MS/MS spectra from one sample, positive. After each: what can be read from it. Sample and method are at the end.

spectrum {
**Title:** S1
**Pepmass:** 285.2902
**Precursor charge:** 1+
	57.0697 [62] <C4H9+>
	58.0729 [6]
	71.0850 [7] <C5H11+>
	74.0961 [100] <C4H12N+>
	75.0991 [4]
	85.1021 [9] <C6H13+>
	106.0874 [6]
	130.1587 [2]
	145.0985 [5]
	169.1005 [4]
	186.2209 [38] <C12H28N+ loss of C5H9NO>
	187.2238 [7]
	188.2264 [3]
	201.1256 [4]
	206.1098 [2]
	215.1896 [3]
	239.8359 [4]
	272.1537 [3]
	285.2887 [43] <C17H37N2O+ precursor>
}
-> Ion C17H37N2O+, likely [M+H]+ of C17H36N2O; structure open. RT 330 s.
Chance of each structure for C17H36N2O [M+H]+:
  1-butyl-3-dodecylurea, CCCCCCCCCCCCNC(=O)NCCCC (0.19)
  not listed (0.81)

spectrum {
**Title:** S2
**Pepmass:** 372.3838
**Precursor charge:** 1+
	55.0535 [4]
	56.0488 [6] <C3H6N+>
	57.0332 [2]
	57.0699 [26] <C4H9+>
	60.0460 [3]
	69.0703 [3]
	70.0639 [3]
	71.0861 [10] <C5H11+>
	74.0597 [100] <C3H8NO+>
	75.0641 [8]
	85.1002 [7] <C6H13+>
	93.0713 [4]
	95.0850 [3]
	131.0836 [3]
	150.0920 [2]
	165.0686 [2]
	201.0873 [2]
	203.1274 [3]
	236.1528 [3]
	291.1943 [2]
	326.0776 [3]
}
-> Ion C23H50NO2+, likely [M+H]+ of C23H49NO2; structure open. RT 335 s.

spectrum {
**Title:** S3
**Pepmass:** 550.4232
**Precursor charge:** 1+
	57.0698 [3]
	60.0811 [44] <C3H10N+>
	69.0701 [2]
	71.0719 [27]
	83.0849 [10] <C6H11+>
	86.0964 [100] <C5H12N+>
	87.0994 [6]
	98.0953 [3]
	98.9840 [10] <H4O4P+>
	104.1071 [54] <C5H14NO+>
	105.1080 [7]
	107.0841 [3]
	109.0744 [6]
	125.0003 [51] <C2H6O4P+>
	133.0749 [5]
	137.0244 [4]
	145.0687 [4]
	155.0850 [2]
	161.1130 [3]
	166.0626 [12] <C5H13NO3P+>
	184.0737 [12] <C5H15NO4P+>
	314.1271 [3]
	329.2962 [5]
	366.1299 [2]
	431.3939 [3]
	462.1983 [2]
}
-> The ion is C29H61NO6P+. Another ion of the same compound would help confirm this. RT 338 s.

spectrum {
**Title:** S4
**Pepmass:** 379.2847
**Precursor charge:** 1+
	55.0544 [53] <C4H7+>
	57.0703 [33] <C4H9+>
	59.0487 [7] <C3H7O+>
	67.0545 [48] <C5H7+>
	69.0697 [32] <C5H9+>
	77.0384 [62] <C6H5+>
	79.0537 [75] <C6H7+>
	81.0696 [45] <C6H9+>
	83.0857 [12] <C6H11+>
	91.0542 [91] <C7H7+>
	93.0696 [48] <C7H9+>
	94.0735 [7]
	95.0854 [15] <C7H11+>
	96.0567 [6]
	105.0688 [31]
	107.0837 [29]
	109.0637 [53]
	110.0721 [7]
	111.0796 [7] <C7H11O+>
	121.0650 [16] <C8H9O+>
	123.0805 [29] <C8H11O+>
	130.0761 [8]
	135.0805 [57] <C9H11O+>
	136.0834 [16]
	137.0591 [38] <C8H9O2+>
	138.0626 [7]
	139.0748 [8] <C8H11O2+>
	148.0870 [14]
	149.0591 [13] <C9H9O2+>
	149.0947 [11]
	150.0667 [57] <C9H10O2+•>
	151.0706 [8]
	153.0911 [9] <C9H13O2+>
	161.0954 [11] <C11H13O+>
	165.0902 [100] <C10H13O2+>
	166.0947 [14]
}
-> Ion C23H39O4+, likely [M+H]+ of C23H38O4; structure open. RT 342 s.

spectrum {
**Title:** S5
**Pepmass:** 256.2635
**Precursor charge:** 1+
	57.0701 [100] <C4H9+>
	58.0737 [21]
	69.0687 [12]
	71.0478 [19]
	74.0608 [7] <C3H8NO+>
	74.1056 [2]
	80.0513 [9]
	84.9399 [2]
	88.0774 [2]
	91.0541 [8]
	102.0908 [7] <C5H12NO+>
	131.0905 [5]
	136.0753 [13]
	167.8646 [2]
	170.1006 [4]
	175.0978 [7]
	178.0766 [5]
	206.0949 [6]
}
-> The ion is C16H34NO+. RT 355 s.

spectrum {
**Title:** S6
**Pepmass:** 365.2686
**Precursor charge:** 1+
	55.0541 [19] <C4H7+>
	58.0732 [6]
	67.0524 [4]
	69.0699 [20] <C5H9+>
	71.0480 [5]
	71.0862 [14] <C5H11+>
	81.0694 [5] <C6H9+>
	91.0527 [6]
	95.0861 [4] <C7H11+>
	97.0653 [5] <C6H9O+>
	104.1059 [6]
	105.0687 [7]
	107.0866 [6]
	109.0651 [7] <C7H9O+>
	117.0666 [7]
	122.1032 [4]
	123.0791 [17]
	135.0812 [8] <C9H11O+>
	137.0576 [10]
	137.0950 [9] <C9H13O+>
	144.0806 [5]
	145.0975 [5]
	151.0738 [21]
	164.0802 [7]
	165.0897 [46]
	166.0956 [17]
	170.1013 [5]
	175.1114 [5] <C12H15O+>
	177.1264 [4]
	208.1459 [10] <C13H20O2+•>
	221.1521 [5]
	235.1666 [4]
	263.1971 [7]
	347.2583 [100] <C22H35O3+ loss of H2O>
	348.2614 [36]
	365.2680 [24] <C22H37O4+ precursor>
}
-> The ion is C22H37O4+. RT 357 s.

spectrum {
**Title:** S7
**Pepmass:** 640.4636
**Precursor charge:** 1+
	57.0703 [6] <C4H9+>
	171.1375 [100] <C10H19O2+>
	172.1414 [12]
	640.4625 [20] <C32H66NO11+ precursor>
}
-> Ion C32H66NO11+, likely [M+NH4]+ of C32H62O11; structure open. Class: Fatty Acyls. RT 361 s.
Chance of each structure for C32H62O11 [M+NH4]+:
  CCCCCCCC(=O)OCCOCCOCCOCCOCCOCCOCCOCCOC(=O)CCCCCCC (0.49)
  CCCCCCCC(=O)OCCOCCOCCOCCOCCOCCOCCOCCOC(=O)C(CC)CCCC (0.05)
  not listed (0.46)

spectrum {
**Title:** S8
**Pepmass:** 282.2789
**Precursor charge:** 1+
	55.0183 [43] <C3H3O+>
	55.0540 [100] <C4H7+>
	56.0588 [19]
	57.0698 [55] <C4H9+>
	58.0298 [7]
	58.0724 [30]
	67.0546 [25] <C5H7+>
	77.0389 [46] <C6H5+>
	79.0560 [10]
	103.0520 [13]
	105.0683 [34]
	114.9019 [24]
	116.0566 [7]
	119.0845 [8] <C9H11+>
	128.0605 [52]
	150.1678 [4]
	152.0602 [4]
	158.0836 [11]
	176.8214 [43]
}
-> The ion is C18H36NO+. RT 377 s.

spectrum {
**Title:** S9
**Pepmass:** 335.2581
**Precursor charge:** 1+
	55.0178 [12] <C3H3O+>
	57.0697 [10] <C4H9+>
	69.0697 [23] <C5H9+>
	74.0598 [7]
	79.0529 [7]
	81.0682 [7]
	83.0865 [9]
	85.0639 [8] <C5H9O+>
	95.0850 [15] <C7H11+>
	97.0649 [30] <C6H9O+>
	105.0693 [15] <C8H9+>
	107.0853 [9] <C8H11+>
	109.0639 [88] <C7H9O+>
	109.1001 [11] <C8H13+>
	110.0678 [7]
	119.0849 [9] <C9H11+>
	121.1016 [12] <C9H13+>
	123.0794 [9]
	125.1315 [6] <C9H17+>
	133.1012 [8] <C10H13+>
	135.0800 [7] <C9H11O+>
	135.1164 [11] <C10H15+>
	137.0941 [6]
	145.0990 [12]
	147.1145 [9]
	149.1324 [12] <C11H17+>
	159.1184 [6]
	166.1292 [8]
	175.1460 [10]
	261.1856 [17] <C17H25O2+ loss of C4H10O>
	279.1954 [52] <C17H27O3+ loss of C4H8>
	280.1990 [16]
	289.2541 [6]
	299.2352 [8] <C21H31O+ loss of 2 H2O>
	317.2466 [51] <C21H33O2+ loss of H2O>
	335.2583 [100] <C21H35O3+ precursor>
}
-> The ion is C21H35O3+. RT 387 s.

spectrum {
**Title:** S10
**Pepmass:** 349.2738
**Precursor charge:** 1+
	57.0327 [4] <C3H5O+>
	69.0694 [24] <C5H9+>
	70.0736 [7]
	75.0428 [5]
	81.0706 [8] <C6H9+>
	95.0840 [11]
	97.0665 [5]
	121.0995 [8]
	123.0804 [24] <C8H11O+>
	133.1007 [9] <C10H13+>
	135.1156 [4]
	145.1015 [6] <C11H13+>
	147.1152 [4]
	149.1315 [9] <C11H17+>
	151.1133 [5]
	157.0999 [6]
	159.1164 [4] <C12H15+>
	163.1460 [8]
	165.1613 [5]
	179.1410 [8]
	179.9345 [4]
	183.1173 [6] <C14H15+>
	185.1488 [6]
	186.9711 [5]
	194.0004 [4]
	202.0614 [6]
	240.1814 [6]
	261.2215 [9] <C18H29O+ loss of C4H8O2>
	290.2560 [4]
	293.2106 [62] <C18H29O3+ loss of C4H8>
	294.2137 [11]
	305.1859 [5]
	307.2568 [4]
	331.2633 [26] <C22H35O2+ loss of H2O>
	333.2435 [4] <C21H33O3+ loss of CH4>
	349.2726 [100] <C22H37O3+ precursor>
}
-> The ion is C22H37O3+. RT 406 s.

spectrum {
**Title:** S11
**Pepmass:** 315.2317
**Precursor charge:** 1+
	55.0553 [6]
	57.0696 [12] <C4H9+>
	69.0695 [49] <C5H9+>
	71.0857 [11] <C5H11+>
	79.0538 [9] <C6H7+>
	83.0858 [6] <C6H11+>
	93.0687 [7]
	95.0852 [8] <C7H11+>
	97.1000 [4]
	105.0717 [6]
	107.0837 [8]
	108.0526 [7]
	109.1022 [10]
	111.1157 [6]
	117.0692 [7] <C9H9+>
	119.0848 [6] <C9H11+>
	120.0779 [6]
	125.0584 [6]
	144.0898 [4]
	145.1012 [6] <C11H13+>
	146.1082 [4]
	149.0586 [8]
	149.1311 [8]
	151.0741 [5]
	157.1016 [9] <C12H13+>
	159.0780 [5]
	163.0759 [4] <C10H11O2+>
	173.0967 [8] <C12H13O+>
	186.1031 [6] <C13H14O+•>
	188.1120 [6]
	189.0912 [8] <C12H13O2+>
	200.1515 [8]
	203.1033 [7]
	227.1419 [15] <C16H19O+ loss of C5H12O>
	281.1868 [6]
	315.2329 [100] <C21H31O2+ precursor>
}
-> The ion is C21H31O2+. RT 446 s.
Chance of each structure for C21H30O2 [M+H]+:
  Cannabichromene, CCCCCc1cc(O)c2c(c1)OC(C)(CCC=C(C)C)C=C2 (0.10)
  not listed (0.90)

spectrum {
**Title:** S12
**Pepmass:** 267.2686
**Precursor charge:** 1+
	53.0384 [5] <C4H5+>
	55.0541 [77] <C4H7+>
	56.0584 [8]
	57.0702 [76] <C4H9+>
	65.0382 [36] <C5H5+>
	67.0540 [100] <C5H7+>
	68.0574 [29]
	79.0543 [54] <C6H7+>
	82.9807 [12]
	93.0697 [27] <C7H9+>
	154.0725 [22]
	180.0916 [10]
}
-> The ion is C18H35O+. RT 462 s.

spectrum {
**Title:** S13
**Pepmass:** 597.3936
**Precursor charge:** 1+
	55.0541 [15] <C4H7+>
	60.0447 [12]
	67.0532 [54] <C5H7+>
	69.0695 [23] <C5H9+>
	81.0688 [24]
	83.0851 [11] <C6H11+>
	85.0635 [14]
	91.0541 [39] <C7H7+>
	93.0696 [24] <C7H9+>
	95.0844 [31]
	97.0645 [56] <C6H9O+>
	105.0685 [46]
	107.0850 [17] <C8H11+>
	109.1007 [19] <C8H13+>
	113.0955 [100] <C7H13O+>
	119.0851 [75] <C9H11+>
	120.0883 [14]
	131.0845 [27] <C10H11+>
	133.0993 [18]
	142.0757 [9]
	143.0852 [20] <C11H11+>
	145.0998 [27]
	147.1152 [39]
	155.0843 [25]
	156.0938 [10] <C12H12+•>
	159.0791 [9]
	166.0737 [10]
	170.1067 [13]
	171.1162 [8] <C13H15+>
	173.1306 [14]
	181.0998 [17]
	197.0955 [9] <C14H13O+>
	197.1303 [9]
	209.1342 [10]
	211.1103 [10]
	273.1644 [9] <C21H21+>
}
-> The ion is C40H53O4+. RT 473 s.

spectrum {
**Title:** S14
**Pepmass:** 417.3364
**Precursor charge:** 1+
	69.0700 [18] <C5H9+>
	81.0706 [31] <C6H9+>
	83.0846 [13] <C6H11+>
	93.0687 [12]
	95.0849 [37] <C7H11+>
	107.0852 [38] <C8H11+>
	109.1022 [24]
	123.0821 [20]
	127.1469 [11]
	133.0900 [19]
	139.0759 [18] <C8H11O2+>
	145.1014 [18] <C11H13+>
	155.0855 [27] <C12H11+>
	161.0964 [12] <C11H13O+>
	162.1375 [13]
	165.1650 [18]
	173.0941 [11]
	175.1108 [21] <C12H15O+>
	181.1574 [16]
	187.1126 [13] <C13H15O+>
	191.1044 [17]
	193.1199 [13]
	207.2101 [13] <C15H27+>
	219.2084 [26]
	225.1601 [16]
	233.1528 [11] <C15H21O2+>
	234.2287 [12]
	258.2274 [11]
	259.2368 [24]
	277.1794 [19] <C17H25O3+>
	312.2772 [11]
	357.3136 [16] <C25H41O+ loss of C2H4O2>
	381.3151 [100] <C27H41O+ loss of 2 H2O>
	382.3173 [18]
	399.3246 [23] <C27H43O2+ loss of H2O>
	417.3366 [73] <C27H45O3+ precursor>
}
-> The ion is C27H45O3+. Class: Steroids and steroid derivatives. RT 486 s.
Chance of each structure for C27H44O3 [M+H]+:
  Calcitriol, C=C1C(=CC=C2CCCC3(C)C2CCC3C(C)CCCC(C)(C)O)CC(O)CC1O (0.24)
  Secalciferol, C=C1CCC(O)CC1=CC=C1CCCC2(C)C1CCC2C(C)CCC(O)C(C)(C)O (0.22)
  epoxy-7alpha-hydroxycholesterol, CC(CCC1OC1(C)C)C1CCC2C3C(O)C=C4CC(O)CCC4(C)C3CCC12C (0.15)
  Tacalcitol, C=C1C(=CC=C2CCCC3(C)C2CCC3C(C)CCC(O)C(C)C)CC(O)CC1O (0.11)
  not listed (0.28)

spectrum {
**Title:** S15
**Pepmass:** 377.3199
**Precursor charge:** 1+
	55.0543 [10] <C4H7+>
	57.0708 [57] <C4H9+>
	69.0701 [57] <C5H9+>
	70.0730 [11]
	71.0853 [5] <C5H11+>
	81.0695 [31] <C6H9+>
	83.0849 [7] <C6H11+>
	93.0709 [8]
	95.0835 [5]
	97.0995 [6]
	105.0704 [29] <C8H9+>
	107.0843 [18]
	109.1002 [5] <C8H13+>
	113.0608 [5]
	117.0695 [13] <C9H9+>
	119.0860 [5] <C9H11+>
	121.0995 [24]
	129.0701 [21] <C10H9+>
	141.0685 [7]
	142.0784 [11] <C11H10+•>
	144.0896 [6]
	148.9242 [8]
	157.1009 [100] <C12H13+>
	158.1029 [9]
	159.1173 [68] <C12H15+>
	170.1010 [5]
	179.8211 [8]
	180.0987 [14]
	194.1068 [14]
	195.1156 [19] <C15H15+>
	196.1207 [12]
	211.1449 [16]
	223.1467 [12]
	225.1642 [8] <C17H21+>
	235.1496 [13]
	280.1833 [6]
}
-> The ion is C28H41+. RT 489 s.

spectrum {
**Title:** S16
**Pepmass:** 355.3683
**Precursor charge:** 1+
	57.0702 [14] <C4H9+>
	58.0739 [4]
	71.0856 [17] <C5H11+>
	79.0547 [2] <C6H7+>
	85.1010 [10] <C6H13+>
	89.0588 [1]
	91.0540 [2] <C7H7+>
	93.0676 [2]
	121.0992 [5]
	130.1583 [20] <C8H20N+>
	131.1622 [2]
	144.1742 [30] <C9H22N+>
	145.1430 [1]
	145.1767 [8]
	146.1782 [1]
	172.2014 [3]
	175.1093 [2]
	186.2214 [37] <C12H28N+>
	187.1838 [1]
	187.2242 [12]
	200.2367 [20] <C13H30N+>
	201.2366 [4]
	236.1199 [1]
	244.1185 [2]
	267.0033 [1]
	271.1433 [3]
	314.1649 [2]
	327.2270 [1]
	355.3673 [100] <C22H47N2O+ precursor>
}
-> Ion C22H47N2O+, likely [M+H]+ of C22H46N2O; structure open. RT 504 s.

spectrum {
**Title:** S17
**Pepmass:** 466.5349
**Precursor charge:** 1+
	57.0700 [7] <C4H9+>
	71.0853 [2] <C5H11+>
	83.0850 [4] <C6H11+>
	85.1019 [1] <C6H13+>
	89.0587 [1]
	122.1037 [1]
	127.0719 [1]
	137.0981 [1]
	155.1069 [2]
	169.1013 [1]
	175.0941 [1]
	182.1169 [2]
	243.2948 [1]
	255.1676 [1]
	263.2136 [1]
	368.3475 [1]
	408.4541 [1] <C28H58N+ loss of C4H10>
	429.2907 [1]
	441.8212 [1]
	449.2950 [1]
	466.5347 [100] <C32H68N+ precursor>
}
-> The ion is C32H68N+. Class: Organonitrogen compounds. RT 515 s.

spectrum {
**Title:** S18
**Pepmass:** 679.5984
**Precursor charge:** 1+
	60.0813 [2]
	67.0537 [4] <C5H7+>
	69.0700 [4]
	70.0649 [60] <C4H8N+>
	71.0855 [4] <C5H11+>
	81.0704 [3]
	83.0851 [4] <C6H11+>
	85.0281 [6] <C4H5O2+>
	97.1008 [2]
	109.1005 [6] <C8H13+>
	115.0861 [100] <C5H11N2O+>
	116.0699 [11] <C5H10NO2+>
	116.0888 [7]
	119.0854 [2]
	121.1000 [6]
	131.0801 [3]
	133.0968 [5] <C5H13N2O2+>
	141.0657 [2]
	149.1310 [2]
	159.0747 [6]
	265.2513 [5] <C18H33O+>
	333.3226 [3]
	354.2628 [2]
	361.3203 [5] <C23H41N2O+>
	379.3295 [7] <C23H43N2O2+>
	380.3154 [10] <C23H42NO3+>
	381.3181 [2]
	397.3427 [5] <C23H45N2O3+>
	398.3393 [3]
}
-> Ion C41H79N2O5+, likely [M+H]+ of C41H78N2O5; structure open. Class: Carboxylic acids and derivatives. RT 526 s.
Chance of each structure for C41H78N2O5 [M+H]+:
  CCCCCCCCC=CCCCCCCCC(=O)OC(CCCCCCCCCCCCCCC)CC(=O)NC(CCCN)C(=O)O (in silico) (0.13)
  CCCCCCCCC=CCCCCCCCC(=O)OC(CCCCCCCCC)CCCCCCCC(=O)NC(CCCN)C(=O)O (0.06)
  CCCCCCCCC=CCCCCCCCC(=O)OC(CCCCCC)CCCCCCCCCCC(=O)NC(CCCN)C(=O)O (in silico) (0.03)
  not listed (0.78)

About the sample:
Sample origin: Tunicata
Acquired on: 6545 Q-TOF LC/MS
Preparation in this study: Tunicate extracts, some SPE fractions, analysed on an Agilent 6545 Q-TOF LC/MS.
Material: tunicate
Method: Agilent 6545 Q-TOF LC/MS
Study: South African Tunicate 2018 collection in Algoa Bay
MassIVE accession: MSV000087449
